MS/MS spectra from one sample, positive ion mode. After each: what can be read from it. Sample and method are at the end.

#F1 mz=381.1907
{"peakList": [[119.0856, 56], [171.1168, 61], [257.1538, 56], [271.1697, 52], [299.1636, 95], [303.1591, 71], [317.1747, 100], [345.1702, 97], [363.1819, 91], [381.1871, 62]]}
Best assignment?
Ion C20H29O7+, likely [M+H]+ of C20H28O7; structure open. Eluted at 6.7 min.
Assigned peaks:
  381.1871 precursor
  345.1702 C20H25O5+ (2 H2O lost)
  317.1747 C19H25O4+ (CH2O2 + H2O lost)
  303.1591 C18H23O4+ (C2H6O3 lost)
  299.1636 C19H23O3+ (CH6O4 lost)
  271.1697 C18H23O2+
  257.1538 C17H21O2+
  171.1168 C13H15+
  119.0856 C9H11+

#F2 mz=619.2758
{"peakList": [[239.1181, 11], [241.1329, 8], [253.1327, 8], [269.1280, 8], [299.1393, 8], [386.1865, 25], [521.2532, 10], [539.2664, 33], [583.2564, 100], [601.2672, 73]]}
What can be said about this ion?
Ion C33H39N4O8+, likely [M+H]+ of C33H38N4O8; structure open. Class: Tetrapyrroles and derivatives. Eluted at 6.6 min.
Assigned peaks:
  601.2672 C33H37N4O7+ (H2O lost)
  583.2564 C33H35N4O6+ (2 H2O lost)
  539.2664 C32H35N4O4+ (CH4O4 lost)
  386.1865 C24H24N3O2+
  299.1393 C17H19N2O3+
  269.1280 C16H17N2O2+
  253.1327 C16H17N2O+
  241.1329 C15H17N2O+
  239.1181 C15H15N2O+

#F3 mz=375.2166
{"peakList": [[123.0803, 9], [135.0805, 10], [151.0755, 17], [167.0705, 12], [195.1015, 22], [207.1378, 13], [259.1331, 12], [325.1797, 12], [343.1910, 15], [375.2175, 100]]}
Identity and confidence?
The ion is C22H31O5+. Class: Prenol lipids. Eluted at 6.1 min.
Assigned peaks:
  375.2175 precursor
  343.1910 C21H27O4+ (CH4O lost)
  325.1797 C21H25O3+ (CH6O2 lost)
  259.1331 C16H19O3+
  207.1378 C13H19O2+
  195.1015 C11H15O3+
  167.0705 C9H11O3+
  151.0755 C9H11O2+
  135.0805 C9H11O+
  123.0803 C8H11O+

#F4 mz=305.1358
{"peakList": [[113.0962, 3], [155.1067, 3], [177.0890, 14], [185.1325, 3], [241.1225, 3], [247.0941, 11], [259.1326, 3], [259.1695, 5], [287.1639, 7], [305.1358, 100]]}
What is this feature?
Ion C15H22NaO5+, likely [M+Na]+ of C15H22O5; structure open. Eluted at 6.5 min.
Assigned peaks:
  305.1358 precursor
  247.0941 C12H16NaO4+ (C3H6O lost)
  185.1325 C14H17+
  177.0890 C9H14NaO2+
  155.1067 C9H15O2+
  113.0962 C7H13O+

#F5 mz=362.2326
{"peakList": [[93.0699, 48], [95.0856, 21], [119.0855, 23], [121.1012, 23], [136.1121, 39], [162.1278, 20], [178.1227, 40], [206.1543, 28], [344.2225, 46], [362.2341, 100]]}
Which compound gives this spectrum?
Ion C21H32NO4+, likely [M+H]+ of C21H31NO4; structure open. Eluted at 6.9 min.
Assigned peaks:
  362.2341 precursor
  344.2225 C21H30NO3+ (H2O lost)
  206.1543 C13H20NO+
  178.1227 C11H16NO+
  162.1278 C11H16N+
  136.1121 C9H14N+
  121.1012 C9H13+
  119.0855 C9H11+
  95.0856 C7H11+
  93.0699 C7H9+

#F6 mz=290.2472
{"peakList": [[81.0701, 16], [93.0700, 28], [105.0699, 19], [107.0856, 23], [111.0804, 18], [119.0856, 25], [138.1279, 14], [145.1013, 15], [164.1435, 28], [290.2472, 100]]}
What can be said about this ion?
The ion is C19H32NO+. Eluted at 7.0 min.
Assigned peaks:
  290.2472 precursor
  164.1435 C11H18N+
  138.1279 C9H16N+
  119.0856 C9H11+
  111.0804 C7H11O+
  107.0856 C8H11+
  105.0699 C8H9+
  93.0700 C7H9+
  81.0701 C6H9+

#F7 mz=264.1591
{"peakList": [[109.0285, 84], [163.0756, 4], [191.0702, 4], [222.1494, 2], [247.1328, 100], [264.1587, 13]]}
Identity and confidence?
The ion is C15H22NO3+. Eluted at 6.6 min.
Assigned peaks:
  264.1587 precursor
  247.1328 C15H19O3+ (NH3 lost)
  191.0702 C11H11O3+ (C4H11N lost)
  109.0285 C6H5O2+

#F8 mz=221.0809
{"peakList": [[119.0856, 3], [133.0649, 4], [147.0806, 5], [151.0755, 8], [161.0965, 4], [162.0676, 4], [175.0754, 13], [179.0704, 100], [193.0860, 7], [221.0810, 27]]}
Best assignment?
The ion is C12H13O4+. Eluted at 6.3 min.
Assigned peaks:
  221.0810 precursor
  193.0860 C11H13O3+ (CO lost)
  179.0704 C10H11O3+ (C2H2O lost)
  175.0754 C11H11O2+ (CH2O2 lost)
  151.0755 C9H11O2+ (C3H2O2 lost)
  147.0806 C10H11O+ (C2H2O3 lost)

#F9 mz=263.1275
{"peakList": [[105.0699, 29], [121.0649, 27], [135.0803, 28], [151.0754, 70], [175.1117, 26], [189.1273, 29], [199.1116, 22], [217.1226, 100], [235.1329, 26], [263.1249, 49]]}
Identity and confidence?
Level 3: related to the [M+H]+ ion of Terrecyclic Acid, C=C1C(=O)CC2C3CCC(C(=O)O)C12CC3(C)C, with +O -H2 (+13.9793 Da). (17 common, 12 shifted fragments) That gives C15H18O4 ([M+H]+). The link is tentative. Eluted at 6.3 min.
Assigned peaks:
  263.1249 precursor
  235.1329 C14H19O3+ (CO lost)
  217.1226 C14H17O2+ (CH2O2 lost)
  199.1116 C14H15O+ (CH2O2 + H2O lost)
  189.1273 C13H17O+ (C2H2O3 lost)
  175.1117 C12H15O+ (C3H4O3 lost)
  151.0754 C9H11O2+
  135.0803 C9H11O+
  121.0649 C8H9O+
  105.0699 C8H9+

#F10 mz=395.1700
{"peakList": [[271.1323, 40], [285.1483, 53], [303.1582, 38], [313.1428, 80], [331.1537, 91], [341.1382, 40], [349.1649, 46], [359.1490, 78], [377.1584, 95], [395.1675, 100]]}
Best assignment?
No confident match or formula. Eluted at 6.0 min.

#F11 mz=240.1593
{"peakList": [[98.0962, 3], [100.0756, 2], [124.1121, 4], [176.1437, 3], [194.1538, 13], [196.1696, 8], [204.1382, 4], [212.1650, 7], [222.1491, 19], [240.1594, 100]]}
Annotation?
The ion is C13H22NO3+. Eluted at 6.2 min.
Assigned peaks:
  240.1594 precursor
  222.1491 C13H20NO2+ (H2O lost)
  212.1650 C12H22NO2+ (CO lost)
  204.1382 C13H18NO+ (2 H2O lost)
  196.1696 C12H22NO+ (CO2 lost)
  194.1538 C12H20NO+ (CH2O2 lost)
  176.1437 C12H18N+ (CH2O2 + H2O lost)
  124.1121 C8H14N+
  100.0756 C5H10NO+
  98.0962 C6H12N+

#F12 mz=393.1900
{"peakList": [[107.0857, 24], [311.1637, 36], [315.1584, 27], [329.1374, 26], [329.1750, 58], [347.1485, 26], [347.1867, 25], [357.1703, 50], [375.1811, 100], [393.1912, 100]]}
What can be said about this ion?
Ion C21H29O7+, likely [M+H]+ of C21H28O7; structure open. Eluted at 6.6 min.
Assigned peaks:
  393.1912 precursor
  375.1811 C21H27O6+ (H2O lost)
  357.1703 C21H25O5+ (2 H2O lost)
  347.1485 C19H23O6+ (C2H6O lost)
  329.1750 C20H25O4+ (CH2O2 + H2O lost)
  329.1374 C19H21O5+ (C2H8O2 lost)
  315.1584 C19H23O4+ (C2H6O3 lost)
  311.1637 C20H23O3+ (CH6O4 lost)
  107.0857 C8H11+

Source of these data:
Source given for the study: environmental samples
Mass spectrometer: Q Exactive
Run details: extract: PPL solid-phase extraction, methanol elution; material: seawater dissolved organic matter; method: C18 reverse phase, positive ESI, Q Exactive
Data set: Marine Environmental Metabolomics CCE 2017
